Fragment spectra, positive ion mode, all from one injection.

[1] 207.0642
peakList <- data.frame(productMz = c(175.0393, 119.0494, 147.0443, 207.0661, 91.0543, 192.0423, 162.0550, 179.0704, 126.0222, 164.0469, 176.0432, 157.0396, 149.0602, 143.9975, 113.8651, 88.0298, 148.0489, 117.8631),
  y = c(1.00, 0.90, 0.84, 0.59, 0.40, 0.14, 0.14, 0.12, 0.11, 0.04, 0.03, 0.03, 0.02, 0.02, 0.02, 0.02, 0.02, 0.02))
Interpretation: Putatively Sinapic acid (C11H12O5, [M+H-H2O]+): O(C)c1cc(C=CC(=O)O)cc(OC)c1O. Belongs to Phenylpropanoids and polyketides > Cinnamic acids and derivatives. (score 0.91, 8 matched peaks). RT 4.0 min.
Annotated peaks: m/z 91.0543 C7H7+ benzyl/tropylium | m/z 119.0494 C8H7O+ loss of C3H4O3 | m/z 147.0443 C9H7O2+ coumaroyl acylium | m/z 175.0393 C10H7O3+ loss of CH4O | m/z 179.0704 C10H11O3+ loss of CO | m/z 192.0423 C10H8O4+• | m/z 207.0661 C11H11O4+ precursor

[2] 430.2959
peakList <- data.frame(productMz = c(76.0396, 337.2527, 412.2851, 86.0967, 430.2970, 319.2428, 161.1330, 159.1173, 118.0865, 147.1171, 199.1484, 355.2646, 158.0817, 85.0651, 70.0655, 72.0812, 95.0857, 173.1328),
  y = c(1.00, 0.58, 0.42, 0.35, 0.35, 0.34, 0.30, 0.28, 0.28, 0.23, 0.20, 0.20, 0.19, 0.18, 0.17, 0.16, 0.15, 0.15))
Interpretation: Ion formula C26H40NO4+; adduct and structure open. Likely class: Steroids and steroid derivatives. Confidence 1.00. RT 4.0 min.
Annotated peaks: m/z 70.0655 C4H8N+ | m/z 72.0812 C4H10N+ | m/z 76.0396 C2H6NO2+ | m/z 85.0651 C5H9O+ | m/z 86.0967 C5H12N+ | m/z 95.0857 C7H11+ | m/z 118.0865 C5H12NO2+ | m/z 147.1171 C11H15+ | m/z 158.0817 C7H12NO3+ | m/z 159.1173 C12H15+ | m/z 161.1330 C12H17+ | m/z 173.1328 C13H17+ | m/z 199.1484 C15H19+ | m/z 319.2428 C24H31+ loss of C2H9NO4 | m/z 337.2527 C24H33O+ loss of C2H7NO3 | m/z 355.2646 C24H35O2+ loss of C2H5NO2 | m/z 412.2851 C26H38NO3+ loss of H2O | m/z 430.2970 C26H40NO4+ precursor

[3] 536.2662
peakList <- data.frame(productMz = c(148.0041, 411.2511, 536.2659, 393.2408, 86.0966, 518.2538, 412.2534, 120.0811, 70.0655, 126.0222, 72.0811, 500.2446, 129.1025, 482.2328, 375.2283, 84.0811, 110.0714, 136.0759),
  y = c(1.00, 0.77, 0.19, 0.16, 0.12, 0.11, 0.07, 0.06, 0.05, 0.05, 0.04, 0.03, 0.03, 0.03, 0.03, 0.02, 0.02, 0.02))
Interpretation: C26H43NNaO7S+; most likely C26H43NO7S as [M+Na]+. No structure assigned. Likely class: Steroids and steroid derivatives. Confidence 0.97. RT 4.1 min.
Candidates for C26H43NO7S [M+Na]+, with the chance of each: 7-oxo-taurodeoxycholate, CC(CCC(=O)NCCS(=O)(=O)O)C1CCC2C3C(=O)CC4CC(O)CCC4(C)C3CC(O)C12C, p=10% | not listed, p=90%
Annotated peaks: m/z 70.0655 C4H8N+ | m/z 72.0811 C4H10N+ | m/z 86.0966 C5H12N+ | m/z 120.0811 C8H10N+ | m/z 126.0222 C2H8NO3S+ | m/z 411.2511 C24H36NaO4+ loss of C2H7NO3S | m/z 518.2538 C26H41NNaO6S+ loss of H2O | m/z 536.2659 C26H43NNaO7S+ precursor

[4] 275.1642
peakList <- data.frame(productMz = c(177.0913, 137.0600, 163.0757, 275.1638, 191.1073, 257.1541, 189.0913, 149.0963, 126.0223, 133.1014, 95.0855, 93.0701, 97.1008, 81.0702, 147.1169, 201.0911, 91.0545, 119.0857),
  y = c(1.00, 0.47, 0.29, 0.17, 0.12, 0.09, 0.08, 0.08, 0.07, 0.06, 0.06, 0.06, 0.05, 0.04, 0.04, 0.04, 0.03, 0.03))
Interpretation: Ion formula C17H23O3+; adduct and structure open. Confidence 1.00. RT 4.1 min.
Annotated peaks: m/z 93.0701 C7H9+ loss of C10H14O3 | m/z 95.0855 C7H11+ loss of C10H12O3 | m/z 97.1008 C7H13+ loss of C10H10O3 | m/z 133.1014 C10H13+ loss of C7H10O3 | m/z 137.0600 C8H9O2+ loss of C9H14O | m/z 149.0963 C10H13O+ loss of C7H10O2 | m/z 163.0757 C10H11O2+ loss of C7H12O | m/z 177.0913 C11H13O2+ loss of C6H10O | m/z 189.0913 C12H13O2+ loss of C5H10O | m/z 191.1073 C12H15O2+ loss of C5H8O | m/z 257.1541 C17H21O2+ loss of H2O | m/z 275.1638 C17H23O3+ precursor

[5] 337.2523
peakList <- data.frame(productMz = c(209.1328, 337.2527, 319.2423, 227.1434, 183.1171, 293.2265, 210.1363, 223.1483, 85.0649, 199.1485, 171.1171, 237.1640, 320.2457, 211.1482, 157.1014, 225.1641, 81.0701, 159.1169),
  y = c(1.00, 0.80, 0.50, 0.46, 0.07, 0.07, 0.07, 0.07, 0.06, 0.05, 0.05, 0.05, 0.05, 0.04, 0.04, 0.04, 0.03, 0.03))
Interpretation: Tentative composition C24H33O+. Confidence 0.84. RT 4.2 min.
Annotated peaks: m/z 85.0649 C5H9O+ | m/z 157.1014 C12H13+ loss of C12H20O | m/z 171.1171 C13H15+ loss of C11H18O | m/z 183.1171 C14H15+ loss of C10H18O | m/z 199.1485 C15H19+ loss of C9H14O | m/z 209.1328 C16H17+ loss of C8H16O | m/z 211.1482 C16H19+ loss of C8H14O | m/z 223.1483 C17H19+ loss of C7H14O | m/z 227.1434 C16H19O+ loss of C8H14 | m/z 237.1640 C18H21+ loss of C6H12O | m/z 293.2265 C22H29+ loss of C2H4O | m/z 319.2423 C24H31+ loss of H2O | m/z 337.2527 C24H33O+ precursor

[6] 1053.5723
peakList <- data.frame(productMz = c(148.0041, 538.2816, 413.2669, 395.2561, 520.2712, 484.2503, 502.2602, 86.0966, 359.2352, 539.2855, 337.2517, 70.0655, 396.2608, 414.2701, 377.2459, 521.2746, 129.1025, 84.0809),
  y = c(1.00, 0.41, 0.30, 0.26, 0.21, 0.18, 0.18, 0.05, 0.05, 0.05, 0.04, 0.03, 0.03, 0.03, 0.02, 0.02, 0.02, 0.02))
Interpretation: Ion formula C52H90N2NaO14S2+; adduct and structure open. Likely class: Steroids and steroid derivatives. Confidence 1.00. RT 4.2 min.
Candidates for C26H45NO7S [2M+Na]+, with the chance of each: Taurocholic acid, CC(CCC(=O)NCCS(=O)(=O)O)C1CCC2C3C(O)CC4CC(O)CCC4(C)C3CC(O)C12C, p=30% | taurohyocholic acid, CC(CCC(=O)NCCS(=O)(=O)O)C1CCC2C3C(O)C(O)C4CC(O)CCC4(C)C3CCC12C, p=10% | CC(CCC(=O)NCCS(=O)(=O)O)C1CCC2C3(O)CCC4CC(O)CCC4(C)C3CC(O)C12C, p=4% | not listed, p=56%
Annotated peaks: m/z 86.0966 C5H12N+

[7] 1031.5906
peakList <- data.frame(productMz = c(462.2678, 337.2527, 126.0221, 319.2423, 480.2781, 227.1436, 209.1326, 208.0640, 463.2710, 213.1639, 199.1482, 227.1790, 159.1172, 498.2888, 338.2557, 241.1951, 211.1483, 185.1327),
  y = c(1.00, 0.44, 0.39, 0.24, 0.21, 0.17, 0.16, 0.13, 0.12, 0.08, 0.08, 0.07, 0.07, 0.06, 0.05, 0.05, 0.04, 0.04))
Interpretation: Ion formula C52H91N2O14S2+; adduct and structure open. Likely class: Steroids and steroid derivatives. Confidence 1.00. RT 4.2 min.
Candidates for C26H45NO7S [2M+H]+, with the chance of each: taurohyocholic acid, CC(CCC(=O)NCCS(=O)(=O)O)C1CCC2C3C(O)C(O)C4CC(O)CCC4(C)C3CCC12C, p=30% | not listed, p=70%
Annotated peaks: m/z 126.0221 C2H8NO3S+ | m/z 159.1172 C12H15+ | m/z 199.1482 C15H19+ | m/z 208.0640 C7H14NO4S+ | m/z 211.1483 C16H19+ | m/z 213.1639 C16H21+ | m/z 227.1436 C16H19O+ | m/z 227.1790 C17H23+ | m/z 241.1951 C18H25+ | m/z 462.2678 C26H40NO4S+

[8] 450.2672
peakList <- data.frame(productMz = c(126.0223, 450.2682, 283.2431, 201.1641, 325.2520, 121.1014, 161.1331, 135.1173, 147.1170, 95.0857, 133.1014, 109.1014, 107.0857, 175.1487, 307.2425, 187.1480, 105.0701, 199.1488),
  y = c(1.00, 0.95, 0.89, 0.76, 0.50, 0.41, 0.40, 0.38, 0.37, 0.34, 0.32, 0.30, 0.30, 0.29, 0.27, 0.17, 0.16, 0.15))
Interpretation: Ion formula C25H40NO4S+; adduct and structure open. Likely class: Steroids and steroid derivatives. Confidence 0.99. RT 4.2 min.
Annotated peaks: m/z 95.0857 C7H11+ | m/z 105.0701 C8H9+ | m/z 107.0857 C8H11+ | m/z 109.1014 C8H13+ | m/z 121.1014 C9H13+ | m/z 126.0223 C2H8NO3S+ | m/z 133.1014 C10H13+ | m/z 135.1173 C10H15+ | m/z 147.1170 C11H15+ | m/z 161.1331 C12H17+ | m/z 175.1487 C13H19+ | m/z 187.1480 C14H19+ | m/z 199.1488 C15H19+ | m/z 201.1641 C15H21+ | m/z 283.2431 C21H31+ loss of C4H9NO4S | m/z 307.2425 C23H31+ loss of C2H9NO4S | m/z 325.2520 C23H33O+ loss of C2H7NO3S | m/z 450.2682 C25H40NO4S+ precursor

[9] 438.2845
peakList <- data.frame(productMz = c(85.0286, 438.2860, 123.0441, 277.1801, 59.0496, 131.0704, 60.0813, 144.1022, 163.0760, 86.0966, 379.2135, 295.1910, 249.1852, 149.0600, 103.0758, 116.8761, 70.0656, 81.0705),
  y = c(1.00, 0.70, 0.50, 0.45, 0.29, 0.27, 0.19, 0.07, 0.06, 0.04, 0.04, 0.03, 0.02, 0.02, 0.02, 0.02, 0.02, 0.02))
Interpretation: Lipid: CAR 17:4;O2 (C24H39NO6, [M+H]+). RT 4.2 min.
Annotated peaks: m/z 59.0496 C3H7O+ | m/z 60.0813 C3H10N+ | m/z 85.0286 C4H5O2+ | m/z 123.0441 C7H7O2+ | m/z 131.0704 C6H11O3+ | m/z 144.1022 C7H14NO2+ | m/z 163.0760 C10H11O2+ | m/z 277.1801 C17H25O3+ loss of C7H15NO3 | m/z 438.2860 C24H40NO6+ precursor

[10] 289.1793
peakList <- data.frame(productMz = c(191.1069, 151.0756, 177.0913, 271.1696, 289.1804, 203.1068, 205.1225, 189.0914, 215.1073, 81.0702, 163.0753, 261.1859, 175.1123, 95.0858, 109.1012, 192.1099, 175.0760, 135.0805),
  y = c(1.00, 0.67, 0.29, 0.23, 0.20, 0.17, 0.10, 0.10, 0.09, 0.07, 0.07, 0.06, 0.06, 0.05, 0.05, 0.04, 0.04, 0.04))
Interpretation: Ion formula C18H25O3+; adduct and structure open. Confidence 0.99. RT 4.3 min.
Annotated peaks: m/z 81.0702 C6H9+ | m/z 95.0858 C7H11+ loss of C11H14O3 | m/z 109.1012 C8H13+ loss of C10H12O3 | m/z 151.0756 C9H11O2+ loss of C9H14O | m/z 163.0753 C10H11O2+ loss of C8H14O | m/z 175.1123 C12H15O+ loss of C6H10O2 | m/z 177.0913 C11H13O2+ loss of C7H12O | m/z 189.0914 C12H13O2+ loss of C6H12O | m/z 191.1069 C12H15O2+ loss of C6H10O | m/z 203.1068 C13H15O2+ loss of C5H10O | m/z 205.1225 C13H17O2+ loss of C5H8O | m/z 215.1073 C14H15O2+ loss of C4H10O | m/z 261.1859 C17H25O2+ loss of CO | m/z 271.1696 C18H23O2+ loss of H2O | m/z 289.1804 C18H25O3+ precursor

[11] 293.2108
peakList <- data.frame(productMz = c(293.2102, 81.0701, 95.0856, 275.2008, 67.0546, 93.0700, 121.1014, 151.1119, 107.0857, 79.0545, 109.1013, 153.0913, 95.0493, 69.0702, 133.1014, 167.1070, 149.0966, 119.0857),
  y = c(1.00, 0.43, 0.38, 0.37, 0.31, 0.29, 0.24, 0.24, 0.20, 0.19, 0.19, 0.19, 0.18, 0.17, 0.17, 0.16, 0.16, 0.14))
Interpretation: Ion formula C18H29O3+; adduct and structure open. Likely class: Fatty Acyls. Confidence 1.00. RT 4.3 min.
Annotated peaks: m/z 67.0546 C5H7+ | m/z 69.0702 C5H9+ | m/z 79.0545 C6H7+ | m/z 81.0701 C6H9+ | m/z 93.0700 C7H9+ | m/z 95.0493 C6H7O+ loss of C12H22O2 | m/z 95.0856 C7H11+ loss of C11H18O3 | m/z 107.0857 C8H11+ loss of C10H18O3 | m/z 109.1013 C8H13+ loss of C10H16O3 | m/z 119.0857 C9H11+ loss of C9H18O3 | m/z 121.1014 C9H13+ loss of C9H16O3 | m/z 133.1014 C10H13+ loss of C8H16O3 | m/z 149.0966 C10H13O+ loss of C8H16O2 | m/z 151.1119 C10H15O+ loss of C8H14O2 | m/z 153.0913 C9H13O2+ loss of C9H16O | m/z 167.1070 C10H15O2+ loss of C8H14O | m/z 275.2008 C18H27O2+ loss of H2O | m/z 293.2102 C18H29O3+ precursor

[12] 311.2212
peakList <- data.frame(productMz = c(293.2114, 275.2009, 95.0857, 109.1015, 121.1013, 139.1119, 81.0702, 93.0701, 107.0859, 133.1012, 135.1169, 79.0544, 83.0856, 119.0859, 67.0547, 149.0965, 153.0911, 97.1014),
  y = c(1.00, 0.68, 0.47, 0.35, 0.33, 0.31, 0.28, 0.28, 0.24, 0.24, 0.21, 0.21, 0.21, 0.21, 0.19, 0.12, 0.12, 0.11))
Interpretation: Ion formula C18H31O4+; adduct and structure open. Likely class: Fatty Acyls. Confidence 1.00. RT 4.3 min.
Annotated peaks: m/z 67.0547 C5H7+ | m/z 79.0544 C6H7+ | m/z 81.0702 C6H9+ | m/z 83.0856 C6H11+ | m/z 93.0701 C7H9+ | m/z 95.0857 C7H11+ | m/z 97.1014 C7H13+ | m/z 107.0859 C8H11+ | m/z 109.1015 C8H13+ | m/z 119.0859 C9H11+ loss of C9H20O4 | m/z 121.1013 C9H13+ loss of C9H18O4 | m/z 133.1012 C10H13+ loss of C8H18O4 | m/z 135.1169 C10H15+ loss of C8H16O4 | m/z 139.1119 C9H15O+ loss of C9H16O3 | m/z 149.0965 C10H13O+ loss of C8H18O3 | m/z 153.0911 C9H13O2+ loss of C9H18O2 | m/z 275.2009 C18H27O2+ loss of 2 H2O | m/z 293.2114 C18H29O3+ loss of H2O

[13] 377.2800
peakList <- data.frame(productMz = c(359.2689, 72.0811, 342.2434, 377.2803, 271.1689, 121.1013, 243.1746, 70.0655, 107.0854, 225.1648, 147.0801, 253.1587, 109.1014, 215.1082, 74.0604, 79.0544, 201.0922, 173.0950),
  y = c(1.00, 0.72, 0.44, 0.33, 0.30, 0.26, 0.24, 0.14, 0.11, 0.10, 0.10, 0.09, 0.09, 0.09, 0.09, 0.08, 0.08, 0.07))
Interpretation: C22H37N2O3+; most likely C22H36N2O3 as [M+H]+. No structure assigned. Confidence 0.90. RT 4.3 min.
Annotated peaks: m/z 70.0655 C4H8N+ | m/z 72.0811 C4H10N+ | m/z 74.0604 C3H8NO+ | m/z 79.0544 C6H7+ | m/z 107.0854 C8H11+ | m/z 109.1014 C8H13+ | m/z 121.1013 C9H13+ | m/z 147.0801 C10H11O+ | m/z 201.0922 C13H13O2+ loss of C9H24N2O | m/z 243.1746 C17H23O+ loss of C5H14N2O2 | m/z 342.2434 C22H32NO2+ loss of H2O + NH3 | m/z 359.2689 C22H35N2O2+ loss of H2O | m/z 377.2803 C22H37N2O3+ precursor

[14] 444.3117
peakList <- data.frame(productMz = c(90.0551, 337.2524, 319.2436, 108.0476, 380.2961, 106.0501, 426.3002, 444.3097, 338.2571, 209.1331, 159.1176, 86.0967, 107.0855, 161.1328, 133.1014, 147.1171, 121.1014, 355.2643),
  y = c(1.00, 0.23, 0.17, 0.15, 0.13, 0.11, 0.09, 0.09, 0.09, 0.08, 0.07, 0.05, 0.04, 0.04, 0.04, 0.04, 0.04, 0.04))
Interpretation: Ion formula C27H42NO4+; adduct and structure open. Likely class: Steroids and steroid derivatives. Confidence 1.00. RT 4.3 min.
Annotated peaks: m/z 86.0967 C5H12N+ | m/z 90.0551 C3H8NO2+ | m/z 106.0501 C3H8NO3+ | m/z 107.0855 C8H11+ | m/z 159.1176 C12H15+ | m/z 209.1331 C16H17+ | m/z 319.2436 C24H31+ loss of C3H11NO4 | m/z 337.2524 C24H33O+ loss of C3H9NO3 | m/z 380.2961 C26H38NO+ loss of CH2O2 + H2O | m/z 426.3002 C27H40NO3+ loss of H2O | m/z 444.3097 C27H42NO4+ precursor

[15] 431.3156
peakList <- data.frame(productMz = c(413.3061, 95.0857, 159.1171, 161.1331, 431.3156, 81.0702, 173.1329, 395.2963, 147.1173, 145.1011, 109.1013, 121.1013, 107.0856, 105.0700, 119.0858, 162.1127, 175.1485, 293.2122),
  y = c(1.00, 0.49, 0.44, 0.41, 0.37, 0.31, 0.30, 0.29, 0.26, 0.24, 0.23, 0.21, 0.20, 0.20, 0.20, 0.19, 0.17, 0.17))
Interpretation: Precursor ion composition C27H43O4+; no structure assigned. RT 4.3 min.
Annotated peaks: m/z 81.0702 C6H9+ | m/z 95.0857 C7H11+ | m/z 105.0700 C8H9+ | m/z 107.0856 C8H11+ | m/z 109.1013 C8H13+ | m/z 119.0858 C9H11+ | m/z 121.1013 C9H13+ | m/z 145.1011 C11H13+ | m/z 147.1173 C11H15+ | m/z 159.1171 C12H15+ | m/z 161.1331 C12H17+ | m/z 173.1329 C13H17+ | m/z 175.1485 C13H19+ | m/z 293.2122 C18H29O3+ loss of C9H14O | m/z 395.2963 C27H39O2+ loss of 2 H2O | m/z 413.3061 C27H41O3+ loss of H2O | m/z 431.3156 C27H43O4+ precursor

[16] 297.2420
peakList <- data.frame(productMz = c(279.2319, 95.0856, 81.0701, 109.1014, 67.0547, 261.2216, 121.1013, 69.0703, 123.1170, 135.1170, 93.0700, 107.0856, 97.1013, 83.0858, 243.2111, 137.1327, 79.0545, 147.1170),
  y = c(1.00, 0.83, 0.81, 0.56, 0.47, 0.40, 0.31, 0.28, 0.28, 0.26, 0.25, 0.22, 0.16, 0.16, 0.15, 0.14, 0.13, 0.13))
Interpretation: Ion formula C18H33O3+; adduct and structure open. Confidence 1.00. RT 4.3 min.
Annotated peaks: m/z 67.0547 C5H7+ | m/z 69.0703 C5H9+ | m/z 79.0545 C6H7+ | m/z 81.0701 C6H9+ | m/z 83.0858 C6H11+ | m/z 93.0700 C7H9+ | m/z 95.0856 C7H11+ | m/z 97.1013 C7H13+ | m/z 107.0856 C8H11+ loss of C10H22O3 | m/z 109.1014 C8H13+ loss of C10H20O3 | m/z 121.1013 C9H13+ loss of C9H20O3 | m/z 123.1170 C9H15+ loss of C9H18O3 | m/z 135.1170 C10H15+ loss of C8H18O3 | m/z 137.1327 C10H17+ loss of C8H16O3 | m/z 147.1170 C11H15+ loss of C7H18O3 | m/z 243.2111 C18H27+ loss of 3 H2O | m/z 261.2216 C18H29O+ loss of 2 H2O | m/z 279.2319 C18H31O2+ loss of H2O

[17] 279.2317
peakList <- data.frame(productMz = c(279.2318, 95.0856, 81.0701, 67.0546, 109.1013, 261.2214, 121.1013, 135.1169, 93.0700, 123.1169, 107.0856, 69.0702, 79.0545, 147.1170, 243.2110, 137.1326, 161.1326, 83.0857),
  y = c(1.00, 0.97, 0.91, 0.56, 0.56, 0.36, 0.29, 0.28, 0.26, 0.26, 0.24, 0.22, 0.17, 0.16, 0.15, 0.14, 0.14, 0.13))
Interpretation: Ion formula C18H31O2+; adduct and structure open. Likely class: Fatty Acyls. Confidence 1.00. RT 4.3 min.
Annotated peaks: m/z 67.0546 C5H7+ | m/z 69.0702 C5H9+ | m/z 79.0545 C6H7+ | m/z 81.0701 C6H9+ loss of C12H22O2 | m/z 83.0857 C6H11+ loss of C12H20O2 | m/z 93.0700 C7H9+ loss of C11H22O2 | m/z 95.0856 C7H11+ loss of C11H20O2 | m/z 107.0856 C8H11+ loss of C10H20O2 | m/z 109.1013 C8H13+ loss of C10H18O2 | m/z 121.1013 C9H13+ loss of C9H18O2 | m/z 123.1169 C9H15+ loss of C9H16O2 | m/z 135.1169 C10H15+ loss of C8H16O2 | m/z 137.1326 C10H17+ loss of C8H14O2 | m/z 147.1170 C11H15+ loss of C7H16O2 | m/z 161.1326 C12H17+ loss of C6H14O2 | m/z 243.2110 C18H27+ loss of 2 H2O | m/z 261.2214 C18H29O+ loss of H2O | m/z 279.2318 C18H31O2+ precursor

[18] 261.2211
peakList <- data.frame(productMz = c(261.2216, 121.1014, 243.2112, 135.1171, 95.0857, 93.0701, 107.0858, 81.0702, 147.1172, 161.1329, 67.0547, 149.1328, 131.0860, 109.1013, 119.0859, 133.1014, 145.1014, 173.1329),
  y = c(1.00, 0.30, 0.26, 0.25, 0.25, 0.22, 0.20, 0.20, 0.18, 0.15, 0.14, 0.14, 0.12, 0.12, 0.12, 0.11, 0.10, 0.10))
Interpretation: Ion formula C18H29O+; adduct and structure open. Likely class: Fatty Acyls. Confidence 1.00. RT 4.3 min.
Annotated peaks: m/z 67.0547 C5H7+ loss of C13H22O | m/z 81.0702 C6H9+ loss of C12H20O | m/z 93.0701 C7H9+ loss of C11H20O | m/z 95.0857 C7H11+ loss of C11H18O | m/z 107.0858 C8H11+ loss of C10H18O | m/z 109.1013 C8H13+ loss of C10H16O | m/z 119.0859 C9H11+ loss of C9H18O | m/z 121.1014 C9H13+ loss of C9H16O | m/z 131.0860 C10H11+ loss of C8H18O | m/z 133.1014 C10H13+ loss of C8H16O | m/z 135.1171 C10H15+ loss of C8H14O | m/z 145.1014 C11H13+ loss of C7H16O | m/z 147.1172 C11H15+ loss of C7H14O | m/z 149.1328 C11H17+ loss of C7H12O | m/z 161.1329 C12H17+ loss of C6H12O | m/z 173.1329 C13H17+ loss of C5H12O | m/z 243.2112 C18H27+ loss of H2O | m/z 261.2216 C18H29O+ precursor

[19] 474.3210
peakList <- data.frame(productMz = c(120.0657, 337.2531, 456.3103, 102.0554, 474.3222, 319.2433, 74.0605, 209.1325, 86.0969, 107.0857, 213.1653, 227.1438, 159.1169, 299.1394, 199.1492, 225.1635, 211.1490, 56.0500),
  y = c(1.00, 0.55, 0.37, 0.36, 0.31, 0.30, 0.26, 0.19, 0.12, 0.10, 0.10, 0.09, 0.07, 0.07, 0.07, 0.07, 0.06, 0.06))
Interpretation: Ion formula C28H44NO5+; adduct and structure open. Likely class: Steroids and steroid derivatives. Confidence 1.00. RT 4.4 min.
Annotated peaks: m/z 56.0500 C3H6N+ | m/z 74.0605 C3H8NO+ | m/z 86.0969 C5H12N+ | m/z 102.0554 C4H8NO2+ | m/z 107.0857 C8H11+ | m/z 120.0657 C4H10NO3+ | m/z 159.1169 C12H15+ | m/z 199.1492 C15H19+ | m/z 209.1325 C16H17+ | m/z 211.1490 C16H19+ | m/z 225.1635 C17H21+ | m/z 227.1438 C16H19O+ | m/z 337.2531 C24H33O+ loss of C4H11NO4 | m/z 456.3103 C28H42NO4+ loss of H2O | m/z 474.3222 C28H44NO5+ precursor

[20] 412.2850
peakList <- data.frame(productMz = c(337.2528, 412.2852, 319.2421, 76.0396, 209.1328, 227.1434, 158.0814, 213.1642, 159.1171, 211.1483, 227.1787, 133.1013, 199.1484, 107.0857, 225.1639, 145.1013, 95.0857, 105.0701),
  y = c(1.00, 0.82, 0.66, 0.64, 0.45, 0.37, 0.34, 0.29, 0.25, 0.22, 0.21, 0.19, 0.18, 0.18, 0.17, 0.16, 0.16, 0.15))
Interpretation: Ion formula C26H38NO3+; adduct and structure open. Likely class: Steroids and steroid derivatives. Confidence 0.99. RT 4.5 min.
Annotated peaks: m/z 76.0396 C2H6NO2+ | m/z 95.0857 C7H11+ | m/z 105.0701 C8H9+ | m/z 107.0857 C8H11+ | m/z 133.1013 C10H13+ | m/z 145.1013 C11H13+ | m/z 158.0814 C7H12NO3+ | m/z 159.1171 C12H15+ | m/z 199.1484 C15H19+ | m/z 209.1328 C16H17+ | m/z 211.1483 C16H19+ | m/z 213.1642 C16H21+ loss of C10H17NO3 | m/z 225.1639 C17H21+ loss of C9H17NO3 | m/z 227.1434 C16H19O+ loss of C10H19NO2 | m/z 319.2421 C24H31+ loss of C2H7NO3 | m/z 337.2528 C24H33O+ loss of C2H5NO2 | m/z 412.2852 C26H38NO3+ precursor

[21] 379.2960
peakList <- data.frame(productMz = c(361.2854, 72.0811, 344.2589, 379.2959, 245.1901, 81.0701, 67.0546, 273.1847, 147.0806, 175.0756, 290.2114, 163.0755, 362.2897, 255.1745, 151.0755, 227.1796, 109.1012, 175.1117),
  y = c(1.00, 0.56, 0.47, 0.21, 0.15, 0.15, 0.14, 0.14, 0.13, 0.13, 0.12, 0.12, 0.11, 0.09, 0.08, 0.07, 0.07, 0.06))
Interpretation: Ion formula C22H39N2O3+; adduct and structure open. Confidence 1.00. RT 4.5 min.
Annotated peaks: m/z 67.0546 C5H7+ | m/z 72.0811 C4H10N+ | m/z 81.0701 C6H9+ | m/z 109.1012 C8H13+ | m/z 147.0806 C10H11O+ | m/z 151.0755 C9H11O2+ | m/z 163.0755 C10H11O2+ | m/z 175.0756 C11H11O2+ | m/z 175.1117 C12H15O+ | m/z 245.1901 C17H25O+ loss of C5H14N2O2 | m/z 290.2114 C18H28NO2+ loss of C4H11NO | m/z 344.2589 C22H34NO2+ loss of H2O + NH3 | m/z 361.2854 C22H37N2O2+ loss of H2O | m/z 379.2959 C22H39N2O3+ precursor

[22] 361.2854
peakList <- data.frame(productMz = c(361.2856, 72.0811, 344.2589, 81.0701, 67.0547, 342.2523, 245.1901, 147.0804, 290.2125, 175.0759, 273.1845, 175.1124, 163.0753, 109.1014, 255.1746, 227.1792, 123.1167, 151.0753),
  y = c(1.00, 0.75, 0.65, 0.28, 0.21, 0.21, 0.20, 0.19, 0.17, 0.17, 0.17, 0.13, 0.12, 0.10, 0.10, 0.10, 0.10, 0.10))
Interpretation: Ion formula C22H37N2O2+; adduct and structure open. Confidence 0.99. RT 4.5 min.
Annotated peaks: m/z 67.0547 C5H7+ | m/z 72.0811 C4H10N+ | m/z 81.0701 C6H9+ | m/z 109.1014 C8H13+ | m/z 123.1167 C9H15+ | m/z 147.0804 C10H11O+ | m/z 151.0753 C9H11O2+ | m/z 163.0753 C10H11O2+ loss of C12H26N2 | m/z 175.0759 C11H11O2+ loss of C11H26N2 | m/z 175.1124 C12H15O+ loss of C10H22N2O | m/z 227.1792 C17H23+ loss of C5H14N2O2 | m/z 245.1901 C17H25O+ loss of C5H12N2O | m/z 273.1845 C18H25O2+ loss of C4H12N2 | m/z 290.2125 C18H28NO2+ loss of C4H9N | m/z 344.2589 C22H34NO2+ loss of NH3 | m/z 361.2856 C22H37N2O2+ precursor

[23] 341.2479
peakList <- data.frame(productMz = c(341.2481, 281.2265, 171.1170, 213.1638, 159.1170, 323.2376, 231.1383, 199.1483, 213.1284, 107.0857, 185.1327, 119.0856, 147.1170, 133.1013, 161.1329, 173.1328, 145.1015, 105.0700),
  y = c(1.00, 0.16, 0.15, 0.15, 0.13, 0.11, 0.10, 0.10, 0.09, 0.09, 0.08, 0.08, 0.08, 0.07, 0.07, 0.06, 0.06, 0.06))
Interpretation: Ion formula C23H33O2+; adduct and structure open. Likely class: Steroids and steroid derivatives. Confidence 1.00. RT 4.5 min.
Annotated peaks: m/z 105.0700 C8H9+ | m/z 107.0857 C8H11+ | m/z 119.0856 C9H11+ | m/z 133.1013 C10H13+ | m/z 145.1015 C11H13+ loss of C12H20O2 | m/z 147.1170 C11H15+ loss of C12H18O2 | m/z 159.1170 C12H15+ loss of C11H18O2 | m/z 161.1329 C12H17+ loss of C11H16O2 | m/z 171.1170 C13H15+ loss of C10H18O2 | m/z 173.1328 C13H17+ loss of C10H16O2 | m/z 185.1327 C14H17+ loss of C9H16O2 | m/z 199.1483 C15H19+ loss of C8H14O2 | m/z 213.1284 C15H17O+ loss of C8H16O | m/z 213.1638 C16H21+ loss of C7H12O2 | m/z 231.1383 C15H19O2+ loss of C8H14 | m/z 281.2265 C21H29+ loss of C2H4O2 | m/z 323.2376 C23H31O+ loss of H2O | m/z 341.2481 C23H33O2+ precursor

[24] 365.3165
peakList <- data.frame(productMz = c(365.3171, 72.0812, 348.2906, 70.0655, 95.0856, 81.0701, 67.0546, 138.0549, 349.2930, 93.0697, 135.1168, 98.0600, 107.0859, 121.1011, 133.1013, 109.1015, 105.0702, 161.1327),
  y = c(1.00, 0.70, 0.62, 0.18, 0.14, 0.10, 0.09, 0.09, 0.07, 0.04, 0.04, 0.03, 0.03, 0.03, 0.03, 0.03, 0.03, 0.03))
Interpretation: Ion formula C22H41N2O2+; adduct and structure open. Confidence 0.99. RT 4.6 min.
Annotated peaks: m/z 67.0546 C5H7+ | m/z 70.0655 C4H8N+ | m/z 72.0812 C4H10N+ | m/z 81.0701 C6H9+ | m/z 93.0697 C7H9+ | m/z 95.0856 C7H11+ | m/z 98.0600 C5H8NO+ | m/z 107.0859 C8H11+ | m/z 109.1015 C8H13+ | m/z 121.1011 C9H13+ | m/z 133.1013 C10H13+ | m/z 135.1168 C10H15+ | m/z 138.0549 C7H8NO2+ | m/z 348.2906 C22H38NO2+ loss of NH3 | m/z 365.3171 C22H41N2O2+ precursor

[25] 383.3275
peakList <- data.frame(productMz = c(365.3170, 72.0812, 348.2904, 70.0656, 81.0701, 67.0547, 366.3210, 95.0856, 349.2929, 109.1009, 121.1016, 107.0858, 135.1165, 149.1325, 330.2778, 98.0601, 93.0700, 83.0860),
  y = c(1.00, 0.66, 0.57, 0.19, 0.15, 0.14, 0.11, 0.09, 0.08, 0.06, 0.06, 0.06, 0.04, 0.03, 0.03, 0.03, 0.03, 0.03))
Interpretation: C22H43N2O3+; most likely C22H42N2O3 as [M+H]+. No structure assigned. Confidence 0.98. RT 4.6 min.
Annotated peaks: m/z 67.0547 C5H7+ | m/z 70.0656 C4H8N+ | m/z 72.0812 C4H10N+ | m/z 81.0701 C6H9+ | m/z 95.0856 C7H11+ | m/z 107.0858 C8H11+ | m/z 109.1009 C8H13+ | m/z 121.1016 C9H13+ | m/z 348.2904 C22H38NO2+ loss of H2O + NH3 | m/z 365.3170 C22H41N2O2+ loss of H2O

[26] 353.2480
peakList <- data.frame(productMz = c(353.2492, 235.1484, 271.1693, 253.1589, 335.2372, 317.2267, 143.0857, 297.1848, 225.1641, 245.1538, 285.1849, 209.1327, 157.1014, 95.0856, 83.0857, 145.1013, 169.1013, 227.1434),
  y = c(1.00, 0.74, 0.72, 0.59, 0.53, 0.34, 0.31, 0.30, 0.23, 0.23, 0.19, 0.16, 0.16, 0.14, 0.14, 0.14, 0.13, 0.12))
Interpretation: Ion formula C24H33O2+; adduct and structure open. Likely class: Steroids and steroid derivatives. Confidence 0.99. RT 4.6 min.
Annotated peaks: m/z 83.0857 C6H11+ | m/z 95.0856 C7H11+ | m/z 143.0857 C11H11+ | m/z 145.1013 C11H13+ | m/z 157.1014 C12H13+ loss of C12H20O2 | m/z 169.1013 C13H13+ loss of C11H20O2 | m/z 209.1327 C16H17+ loss of C8H16O2 | m/z 225.1641 C17H21+ loss of C7H12O2 | m/z 227.1434 C16H19O+ loss of C8H14O | m/z 235.1484 C18H19+ loss of C6H14O2 | m/z 245.1538 C16H21O2+ loss of C8H12 | m/z 253.1589 C18H21O+ loss of C6H12O | m/z 271.1693 C18H23O2+ loss of C6H10 | m/z 285.1849 C19H25O2+ loss of C5H8 | m/z 297.1848 C20H25O2+ loss of C4H8 | m/z 317.2267 C24H29+ loss of 2 H2O | m/z 335.2372 C24H31O+ loss of H2O | m/z 353.2492 C24H33O2+ precursor

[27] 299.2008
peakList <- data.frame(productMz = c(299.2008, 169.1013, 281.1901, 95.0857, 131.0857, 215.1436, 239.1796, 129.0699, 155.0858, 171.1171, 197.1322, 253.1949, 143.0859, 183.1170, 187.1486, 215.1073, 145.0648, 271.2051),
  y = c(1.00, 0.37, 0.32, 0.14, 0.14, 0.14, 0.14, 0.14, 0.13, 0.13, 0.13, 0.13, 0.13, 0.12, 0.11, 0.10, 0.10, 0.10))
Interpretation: Ion formula C20H27O2+; adduct and structure open. Confidence 1.00. RT 4.6 min.
Annotated peaks: m/z 95.0857 C7H11+ | m/z 129.0699 C10H9+ loss of C10H18O2 | m/z 131.0857 C10H11+ loss of C10H16O2 | m/z 143.0859 C11H11+ loss of C9H16O2 | m/z 145.0648 C10H9O+ loss of C10H18O | m/z 155.0858 C12H11+ loss of C8H16O2 | m/z 169.1013 C13H13+ loss of C7H14O2 | m/z 171.1171 C13H15+ loss of C7H12O2 | m/z 183.1170 C14H15+ loss of C6H12O2 | m/z 187.1486 C14H19+ loss of C6H8O2 | m/z 197.1322 C15H17+ loss of C5H10O2 | m/z 215.1073 C14H15O2+ loss of C6H12 | m/z 215.1436 C15H19O+ loss of C5H8O | m/z 239.1796 C18H23+ loss of C2H4O2 | m/z 253.1949 C19H25+ loss of CH2O2 | m/z 271.2051 C19H27O+ loss of CO | m/z 281.1901 C20H25O+ loss of H2O | m/z 299.2008 C20H27O2+ precursor

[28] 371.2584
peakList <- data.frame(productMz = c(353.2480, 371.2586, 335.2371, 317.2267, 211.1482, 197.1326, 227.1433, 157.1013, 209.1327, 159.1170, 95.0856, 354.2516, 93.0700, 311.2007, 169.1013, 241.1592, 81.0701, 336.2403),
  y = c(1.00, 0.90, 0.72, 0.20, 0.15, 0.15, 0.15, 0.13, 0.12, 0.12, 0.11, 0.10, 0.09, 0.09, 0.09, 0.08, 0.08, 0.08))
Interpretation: Ion formula C24H35O3+; adduct and structure open. Likely class: Steroids and steroid derivatives. Confidence 1.00. RT 4.6 min.
Annotated peaks: m/z 81.0701 C6H9+ | m/z 93.0700 C7H9+ | m/z 95.0856 C7H11+ | m/z 157.1013 C12H13+ | m/z 159.1170 C12H15+ | m/z 169.1013 C13H13+ | m/z 197.1326 C15H17+ loss of C9H18O3 | m/z 209.1327 C16H17+ loss of C8H18O3 | m/z 211.1482 C16H19+ loss of C8H16O3 | m/z 227.1433 C16H19O+ loss of C8H16O2 | m/z 241.1592 C17H21O+ loss of C7H14O2 | m/z 311.2007 C21H27O2+ loss of C3H8O | m/z 317.2267 C24H29+ loss of 3 H2O | m/z 335.2371 C24H31O+ loss of 2 H2O | m/z 353.2480 C24H33O2+ loss of H2O | m/z 371.2586 C24H35O3+ precursor

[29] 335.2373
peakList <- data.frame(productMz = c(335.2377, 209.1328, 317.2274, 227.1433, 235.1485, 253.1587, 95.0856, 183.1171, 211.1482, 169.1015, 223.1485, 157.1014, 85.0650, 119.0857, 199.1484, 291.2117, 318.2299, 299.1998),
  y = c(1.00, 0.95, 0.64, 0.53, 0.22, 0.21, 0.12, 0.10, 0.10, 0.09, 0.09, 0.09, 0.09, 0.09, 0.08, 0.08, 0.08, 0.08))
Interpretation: Tentative composition C24H31O+. May be an in-source fragment. Confidence 0.85. RT 4.6 min.
Annotated peaks: m/z 85.0650 C5H9O+ | m/z 95.0856 C7H11+ | m/z 119.0857 C9H11+ | m/z 157.1014 C12H13+ loss of C12H18O | m/z 169.1015 C13H13+ loss of C11H18O | m/z 183.1171 C14H15+ loss of C10H16O | m/z 199.1484 C15H19+ loss of C9H12O | m/z 209.1328 C16H17+ loss of C8H14O | m/z 211.1482 C16H19+ loss of C8H12O | m/z 223.1485 C17H19+ loss of C7H12O | m/z 227.1433 C16H19O+ loss of C8H12 | m/z 235.1485 C18H19+ loss of C6H12O | m/z 253.1587 C18H21O+ loss of C6H10 | m/z 291.2117 C22H27+ loss of C2H4O | m/z 317.2274 C24H29+ loss of H2O | m/z 335.2377 C24H31O+ precursor

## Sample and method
Sample origin: Mus musculus
Mass spectrometer: Q Exactive
Study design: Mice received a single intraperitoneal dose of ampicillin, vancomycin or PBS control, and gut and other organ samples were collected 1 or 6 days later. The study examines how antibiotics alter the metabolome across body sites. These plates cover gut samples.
Extract: methanol-water (1:1)
Method: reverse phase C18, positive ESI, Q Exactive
Material: ileum
Project: ABX 3D Mouse Plates 1-16
Tags: 3DMouse
MassIVE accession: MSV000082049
